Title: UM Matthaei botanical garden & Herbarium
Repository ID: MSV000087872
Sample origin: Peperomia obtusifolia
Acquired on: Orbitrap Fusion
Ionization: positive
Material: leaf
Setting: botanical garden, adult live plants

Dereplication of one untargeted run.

{"id": "F1", "rtSeconds": 283, "chargeState": "1+", "parentMz": 547.2540, "Mz": [193.0496, 229.0858, 247.0963, 269.1170, 287.1267, 349.1794, 367.1900, 529.2433], "I": [3, 100, 12, 3, 4, 54, 27, 5], "label": ["", "C14H13O3+", "C14H15O4+", "", "C17H19O4+", "C23H25O3+", "C23H27O4+", "C29H37O9+ loss of H2O"]}
-> The ion is C29H39O10+.

{"id": "F2", "rtSeconds": 284, "chargeState": "1+", "parentMz": 522.1611, "Mz": [85.0288, 121.0649, 127.0390, 137.0233, 138.0913, 274.1071], "I": [5, 14, 6, 12, 27, 100], "label": ["C4H5O2+", "C8H9O+", "C6H7O3+", "C7H5O3+", "C8H12NO+", "C15H16NO4+"]}
-> The ion is C24H28NO12+.

{"id": "F3", "rtSeconds": 286, "chargeState": "1+", "parentMz": 626.2796, "Mz": [109.0285, 127.0391, 165.0908, 167.0703, 205.0857, 217.0856, 235.0972, 265.1072, 383.1487, 401.1591], "I": [23, 25, 41, 20, 100, 23, 26, 24, 19, 17], "label": ["C6H5O2+", "C6H7O3+", "C10H13O2+", "C9H11O3+", "C12H13O3+", "C13H13O3+", "C13H15O4+", "C14H17O5+", "", "C22H25O7+"]}
-> C30H44NO13+; most likely C30H40O13 as [M+NH4]+. No structure assigned.

{"id": "F4", "rtSeconds": 289, "chargeState": "1+", "parentMz": 607.2728, "Mz": [299.0922, 311.0927, 409.1977, 419.1320, 427.2088, 445.2174, 461.1436, 589.2617, 607.2744], "I": [6, 3, 13, 4, 100, 5, 8, 21, 57], "label": ["C17H15O5+", "", "C23H30NaO5+", "", "C23H32NaO6+", "C23H34NaO7+", "C21H26NaO10+", "C29H42NaO11+ loss of H2O", "C29H44NaO12+ precursor"]}
-> C29H44NaO12+; most likely C29H44O12 as [M+Na]+. No structure assigned.

{"id": "F5", "rtSeconds": 289, "chargeState": "1+", "parentMz": 587.2466, "Mz": [269.0782, 287.0887, 389.1718, 407.1825, 425.1930, 431.1322, 449.1407, 569.2360, 587.2457], "I": [78, 77, 11, 42, 10, 4, 5, 12, 100], "label": ["C14H14NaO4+", "C14H16NaO5+", "C23H26NaO4+", "C23H28NaO5+", "C23H30NaO6+", "", "C20H26NaO10+", "C29H38NaO10+ loss of H2O", "C29H40NaO11+ precursor"]}
-> C29H40NaO11+; most likely C29H40O11 as [M+Na]+. No structure assigned.

{"id": "F6", "rtSeconds": 291, "chargeState": "1+", "parentMz": 450.1398, "Mz": [85.0289, 127.0387, 137.0232, 145.0492, 152.0705, 271.1902, 288.0863], "I": [11, 5, 39, 4, 85, 10, 100], "label": ["C4H5O2+", "C6H7O3+", "C7H5O3+", "", "C8H10NO2+", "", "C15H14NO5+"]}
-> The ion is C21H24NO10+.

{"id": "F7", "rtSeconds": 293, "chargeState": "1+", "parentMz": 753.2602, "Mz": [71.0498, 85.0289, 299.0913, 311.0909, 341.1018, 365.1035, 443.1357, 461.1438, 487.1604, 607.2017], "I": [11, 21, 60, 13, 27, 6, 11, 100, 9, 54], "label": ["C4H7O+", "C4H5O2+", "C17H15O5+", "C18H15O5+", "C19H17O6+", "C21H17O6+", "C23H23O9+", "C23H25O10+", "C25H27O10+", "C29H35O14+"]}
-> C35H45O18+; most likely C35H44O18 as [M+H]+. No structure assigned.

{"id": "F8", "rtSeconds": 295, "chargeState": "1+", "parentMz": 619.2368, "Mz": [98.0414, 121.9398, 439.1720, 457.1861, 601.2230, 619.2348], "I": [4, 5, 100, 8, 11, 33], "label": ["", "", "C23H28NaO7+", "C25H29O8+", "C29H38NaO12+ loss of H2O", "C29H40NaO13+ precursor"]}
-> The ion is C29H40NaO13+.

{"id": "F9", "rtSeconds": 296, "chargeState": "1+", "parentMz": 975.3137, "Mz": [85.0289, 175.0390, 207.0651, 299.0912, 341.1017, 365.1017, 407.1115, 461.1443, 487.1596, 649.1928], "I": [3, 12, 100, 5, 43, 7, 4, 3, 63, 4], "label": ["", "C10H7O3+", "C11H11O4+", "C17H15O5+", "C19H17O6+", "C21H17O6+", "", "", "C25H27O10+", "C34H33O13+"]}
-> C46H55O23+; most likely C46H54O23 as [M+H]+. No structure assigned. Class: Flavonoids.

{"id": "F10", "rtSeconds": 296, "chargeState": "1+", "parentMz": 813.2601, "Mz": [85.0289, 175.0390, 207.0651, 299.0916, 311.0906, 341.1017, 365.1010, 407.1136, 487.1598], "I": [4, 16, 100, 4, 3, 45, 5, 3, 44], "label": ["C4H5O2+", "C10H7O3+", "C11H11O4+", "C17H15O5+", "", "C19H17O6+", "C21H17O6+", "", "C25H27O10+"]}
-> C40H45O18+; most likely C40H44O18 as [M+H]+. No structure assigned.

{"id": "F11", "rtSeconds": 297, "chargeState": "1+", "parentMz": 545.2233, "Mz": [71.0498, 85.0289, 129.0546, 137.0597, 163.0390, 181.0494, 219.1015, 237.1119], "I": [5, 16, 6, 22, 28, 38, 100, 35], "label": ["C4H7O+", "C4H5O2+", "C6H9O3+", "C8H9O2+", "C9H7O3+", "C9H9O4+", "C13H15O3+", "C13H17O4+"]}
-> The ion is C25H37O13+.

{"id": "F12", "rtSeconds": 299, "chargeState": "1+", "parentMz": 689.2057, "Mz": [337.1489, 337.1826, 440.1465, 441.1522, 479.9680, 558.8303, 603.2023, 645.2151, 645.3229, 689.2048], "I": [5, 3, 8, 52, 3, 3, 28, 77, 5, 100], "label": ["C14H25O9+", "", "", "", "", "", "C28H36NaO13+ loss of C3H2O3", "C30H38NaO14+ loss of CO2", "", "C31H38NaO16+ precursor"]}
-> C31H38NaO16+; most likely C31H38O16 as [M+Na]+. No structure assigned.

{"id": "F13", "rtSeconds": 306, "chargeState": "1+", "parentMz": 525.1973, "Mz": [163.0388, 219.1014, 231.1014, 261.1119, 285.1119, 327.1223, 345.1332, 471.1649], "I": [7, 100, 4, 24, 13, 17, 3, 4], "label": ["C9H7O3+", "C13H15O3+", "C14H15O3+", "C15H17O4+", "C17H17O4+", "C19H19O5+", "", "C25H27O9+ loss of 3 H2O"]}
-> The ion is C25H33O12+.

{"id": "F14", "rtSeconds": 306, "chargeState": "1+", "parentMz": 711.2477, "Mz": [241.0833, 329.0840, 413.1412, 475.1417, 547.1778, 631.2342, 675.2202, 693.2357, 711.2460], "I": [12, 7, 8, 37, 6, 7, 3, 100, 11], "label": ["", "", "", "", "", "", "", "C32H36F3N4O10+ loss of H2O", "C32H38F3N4O11+ precursor"]}
-> Best formula C32H37F3N4O11 as [M+H]+; not identified further.

{"id": "F15", "rtSeconds": 309, "chargeState": "1+", "parentMz": 662.2662, "Mz": [97.0288, 137.0961, 151.0389, 165.0910, 169.0495, 215.1065, 233.1171, 261.1118, 279.1227, 297.1330], "I": [54, 12, 7, 100, 9, 4, 15, 9, 15, 6], "label": ["C5H5O2+", "C9H13O+", "C8H7O3+", "C10H13O2+", "C8H9O4+", "", "C14H17O3+", "C15H17O4+", "C15H19O5+", "C15H21O6+"]}
-> Ion formula probably C29H44NO16+.

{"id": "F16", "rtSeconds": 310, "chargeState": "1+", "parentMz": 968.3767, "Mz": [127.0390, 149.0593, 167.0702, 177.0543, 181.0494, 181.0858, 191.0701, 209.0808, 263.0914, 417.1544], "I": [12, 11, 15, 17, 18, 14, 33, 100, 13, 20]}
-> Not annotated.

{"id": "F17", "rtSeconds": 316, "chargeState": "1+", "parentMz": 499.2153, "Mz": [67.0933, 251.1624, 337.1726, 413.2143, 455.2243, 476.2496, 499.2159], "I": [3, 13, 7, 17, 53, 5, 100], "label": ["", "C13H24NaO3+", "", "C19H34NaO8+ loss of C3H2O3", "C21H36NaO9+ loss of CO2", "", "C22H36NaO11+ precursor"]}
-> C22H36NaO11+; most likely C22H36O11 as [M+Na]+. No structure assigned.

{"id": "F18", "rtSeconds": 317, "chargeState": "1+", "parentMz": 438.1974, "Mz": [71.0498, 85.0289, 85.0652, 97.0289, 105.0186, 109.0285, 127.0391, 145.0495, 155.1066, 173.1172], "I": [32, 17, 11, 8, 11, 8, 23, 16, 100, 9], "label": ["C4H7O+", "C4H5O2+", "C5H9O+", "C5H5O2+", "C3H5O4+", "C6H5O2+", "C6H7O3+", "C6H9O4+", "C9H15O2+", "C9H17O3+"]}
-> C18H32NO11+; most likely C18H28O11 as [M+NH4]+. No structure assigned.

{"id": "F19", "rtSeconds": 319, "chargeState": "1+", "parentMz": 873.2819, "Mz": [71.0500, 85.0285, 175.0388, 207.0649, 249.0754, 281.1013, 285.0757, 327.0859, 351.0865, 473.1438], "I": [7, 8, 11, 100, 42, 18, 7, 71, 7, 63], "label": ["C4H7O+", "C4H5O2+", "C10H7O3+", "C11H11O4+", "C13H13O5+", "C14H17O6+", "C16H13O5+", "C18H15O6+", "C20H15O6+", "C24H25O10+"]}
-> C42H49O20+; most likely C42H48O20 as [M+H]+. No structure assigned.

{"id": "F20", "rtSeconds": 320, "chargeState": "1+", "parentMz": 549.2698, "Mz": [229.0858, 247.0963, 287.1273, 351.1954, 369.2058], "I": [100, 9, 3, 22, 14], "label": ["C14H13O3+", "C14H15O4+", "", "C23H27O3+", "C23H29O4+"]}
-> The ion is C29H41O10+.

{"id": "F21", "rtSeconds": 324, "chargeState": "1+", "parentMz": 645.2758, "Mz": [85.0290, 103.0393, 127.0391, 129.0548, 137.0597, 145.0496, 193.1221, 203.0705, 217.1224, 245.0806], "I": [100, 59, 95, 36, 64, 80, 35, 37, 30, 44], "label": ["C4H5O2+", "C4H7O3+", "C6H7O3+", "C6H9O3+", "C8H9O2+", "C6H9O4+", "C12H17O2+", "C12H11O3+", "C14H17O2+", "C14H13O4+"]}
-> The ion is C30H45O15+. Another ion of the same compound would help confirm this.

{"id": "F22", "rtSeconds": 325, "chargeState": "1+", "parentMz": 577.1924, "Mz": [71.0497, 85.0289, 299.0911, 311.0909, 341.1017, 395.1121, 413.1235, 431.1333, 459.1310, 577.1859], "I": [7, 14, 100, 22, 8, 13, 4, 81, 4, 15], "label": ["C4H7O+", "C4H5O2+", "C17H15O5+", "C18H15O5+", "C19H17O6+", "C22H19O7+", "C22H21O8+", "C22H23O9+", "", "C28H33O13+ precursor"]}
-> C28H33O13+; most likely C28H32O13 as [M+H]+. No structure assigned. Class: Flavonoids.

{"id": "F23", "rtSeconds": 325, "chargeState": "1+", "parentMz": 667.2573, "Mz": [212.1986, 263.1984, 356.9901, 459.2007, 475.1416, 521.1983, 523.2132, 605.2546, 656.9554, 667.2565], "I": [2, 2, 2, 3, 6, 11, 3, 15, 2, 100], "label": ["", "C15H28NaO2+", "C7H10NaO15+", "", "C18H28NaO13+", "C24H34NaO11+", "C24H36NaO11+", "C29H42NaO12+ loss of CH2O3", "", "C30H44NaO15+ precursor"]}
-> C30H44NaO15+; most likely C30H44O15 as [M+Na]+. No structure assigned. Another ion of the same compound would help confirm this.

{"id": "F24", "rtSeconds": 326, "chargeState": "1+", "parentMz": 677.2779, "Mz": [261.1095, 514.2173, 515.2250, 677.2771], "I": [11, 1, 37, 100], "label": ["C13H18NaO4+", "", "C26H36NaO9+", "C32H46NaO14+ precursor"]}
-> C32H46NaO14+; most likely C32H46O14 as [M+Na]+. No structure assigned. Class: Diarylheptanoids.

{"id": "F25", "rtSeconds": 334, "chargeState": "1+", "parentMz": 698.2653, "Mz": [167.0698, 181.0854, 205.0858, 219.1014, 231.1018, 249.1122, 279.1222, 344.1252, 397.1640, 415.1751], "I": [19, 19, 38, 100, 19, 20, 35, 30, 26, 26], "label": ["C9H11O3+", "C10H13O3+", "C12H13O3+", "C13H15O3+", "C14H15O3+", "C14H17O4+", "C15H19O5+", "C19H20O6+•", "C23H25O6+", "C23H27O7+"]}
-> C32H44NO16+; most likely C32H40O16 as [M+NH4]+. No structure assigned. Class: Lignan glycosides.

{"id": "F26", "rtSeconds": 336, "chargeState": "1+", "parentMz": 799.2455, "Mz": [175.0389, 207.0651, 297.0770, 327.0856, 337.1841, 351.0895, 354.2141, 371.6849, 393.0938, 473.1445], "I": [13, 100, 7, 47, 11, 6, 7, 5, 6, 44], "label": ["C10H7O3+", "C11H11O4+", "C17H13O5+", "C18H15O6+", "C15H29O8+", "", "", "", "", "C24H25O10+"]}
-> C39H43O18+; most likely C39H42O18 as [M+H]+. No structure assigned. Class: Flavonoids.
Possible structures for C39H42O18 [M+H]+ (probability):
- COc1cc(C=CC(=O)OCC2OC(c3c(OC)cc4oc(-c5ccc(O)cc5)cc(=O)c4c3O)C(OC3OC(C)C(O)C(O)C3O)C(O)C2O)cc(OC)c1O (in silico): 0.11
- other: 0.89

{"id": "F27", "rtSeconds": 336, "chargeState": "1+", "parentMz": 423.1633, "Mz": [243.0472, 245.0623, 287.0371, 289.0527, 379.1726, 423.1624], "I": [7, 12, 49, 100, 3, 49], "label": ["C8H12NaO7+", "C8H14NaO7+", "C9H12NaO9+", "C9H14NaO9+", "", "C19H28NaO9+ precursor"]}
-> C19H28NaO9+; most likely C19H28O9 as [M+Na]+. No structure assigned.

{"id": "F28", "rtSeconds": 338, "chargeState": "1+", "parentMz": 642.3135, "Mz": [137.0596, 167.0702, 175.0755, 187.0752, 217.0858, 219.1015, 247.0964, 341.1380, 353.1380, 371.1488], "I": [64, 80, 25, 28, 100, 21, 21, 45, 57, 65], "label": ["C8H9O2+", "C9H11O3+", "C11H11O2+", "C12H11O2+", "C13H13O3+", "C13H15O3+", "C14H15O4+", "C20H21O5+", "C21H21O5+", ""]}
-> C31H48NO13+; most likely C31H44O13 as [M+NH4]+. No structure assigned. Class: Lignan glycosides.

{"id": "F29", "rtSeconds": 347, "chargeState": "1+", "parentMz": 549.2709, "Mz": [229.0857, 247.0962, 351.1951, 369.2058], "I": [100, 8, 21, 12], "label": ["C14H13O3+", "C14H15O4+", "C23H27O3+", "C23H29O4+"]}
-> The ion is C29H41O10+.

{"id": "F30", "rtSeconds": 354, "chargeState": "1+", "parentMz": 547.2551, "Mz": [195.0652, 229.0858, 247.0965, 349.1796, 367.1906, 407.1337, 529.2432], "I": [4, 100, 10, 18, 9, 5, 6], "label": ["", "C14H13O3+", "C14H15O4+", "C23H25O3+", "C23H27O4+", "C20H23O9+", "C29H37O9+ loss of H2O"]}
-> The ion is C29H39O10+.

{"id": "F31", "rtSeconds": 355, "chargeState": "1+", "parentMz": 813.2612, "Mz": [85.0288, 175.0389, 207.0650, 299.0910, 311.0909, 341.1017, 365.1018, 407.1141, 487.1595], "I": [4, 16, 100, 5, 3, 46, 5, 3, 43], "label": ["C4H5O2+", "C10H7O3+", "C11H11O4+", "C17H15O5+", "", "C19H17O6+", "C21H17O6+", "", "C25H27O10+"]}
-> C40H45O18+; most likely C40H44O18 as [M+H]+. No structure assigned.

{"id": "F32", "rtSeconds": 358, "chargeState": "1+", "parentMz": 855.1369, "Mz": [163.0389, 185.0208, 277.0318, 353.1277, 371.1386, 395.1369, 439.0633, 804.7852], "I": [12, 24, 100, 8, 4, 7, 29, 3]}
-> Not annotated.

{"id": "F33", "rtSeconds": 358, "chargeState": "1+", "parentMz": 423.1630, "Mz": [170.1844, 179.8643, 187.9654, 243.0473, 287.0379, 289.0515, 336.8138, 337.1612, 379.1732, 423.1622], "I": [2, 2, 2, 9, 22, 4, 2, 4, 21, 100], "label": ["", "", "", "C8H12NaO7+", "C9H12NaO9+", "C9H14NaO9+", "", "C16H26NaO6+ loss of C3H2O3", "C18H28NaO7+ loss of CO2", "C19H28NaO9+ precursor"]}
-> C19H28NaO9+; most likely C19H28O9 as [M+Na]+. No structure assigned.

{"id": "F34", "rtSeconds": 362, "chargeState": "1+", "parentMz": 511.2529, "Mz": [81.0430, 129.8385, 245.0630, 271.0427, 289.0530, 337.2027, 337.2402, 467.2572, 493.2392, 511.2495], "I": [3, 3, 5, 6, 83, 5, 7, 9, 28, 100], "label": ["", "", "C8H14NaO7+", "C9H12NaO8+", "C9H14NaO9+", "C19H29O5+", "", "", "C24H38NaO9+ loss of H2O", "C24H40NaO10+ precursor"]}
-> C24H40NaO10+; most likely C24H40O10 as [M+Na]+. No structure assigned.

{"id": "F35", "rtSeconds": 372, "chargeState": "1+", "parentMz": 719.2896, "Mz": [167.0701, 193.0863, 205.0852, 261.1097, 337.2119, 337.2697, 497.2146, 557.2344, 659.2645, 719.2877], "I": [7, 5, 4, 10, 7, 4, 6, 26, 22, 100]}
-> No confident match or formula.

{"id": "F36", "rtSeconds": 392, "chargeState": "1+", "parentMz": 580.2765, "Mz": [104.1075, 215.0702, 243.0651, 261.0753, 283.0965, 301.1072, 310.7001, 319.1172, 337.1281, 383.1854], "I": [7, 19, 22, 48, 21, 16, 6, 63, 31, 100], "label": ["", "C13H11O3+", "C14H11O4+", "C14H13O5+", "C17H15O4+", "C17H17O5+", "", "C17H19O6+", "C17H21O7+", "C23H27O5+"]}
-> C29H42NO11+; most likely C29H38O11 as [M+NH4]+. No structure assigned.

{"id": "F37", "rtSeconds": 392, "chargeState": "1+", "parentMz": 566.2969, "Mz": [229.0857, 229.1086, 233.0827, 243.1391, 247.0971, 269.1168, 287.1275, 305.1381, 351.1949, 369.2055], "I": [84, 5, 4, 7, 8, 21, 56, 100, 69, 23], "label": ["C14H13O3+", "", "", "C16H19O2+", "C14H15O4+", "C17H17O3+", "C17H19O4+", "C17H21O5+", "", "C23H29O4+"]}
-> C29H44NO10+; most likely C29H40O10 as [M+NH4]+. No structure assigned.

{"id": "F38", "rtSeconds": 438, "chargeState": "1+", "parentMz": 441.2118, "Mz": [85.0289, 105.0185, 119.0856, 121.1013, 127.0391, 133.1012, 175.1480, 177.1637, 193.1584, 205.1586], "I": [11, 7, 10, 8, 11, 10, 100, 20, 10, 14], "label": ["C4H5O2+", "C3H5O4+", "C9H11+", "C9H13+", "C6H7O3+", "C10H13+", "C13H19+", "C13H21+", "C13H21O+", "C14H21O+"]}
-> The ion is C22H33O9+.
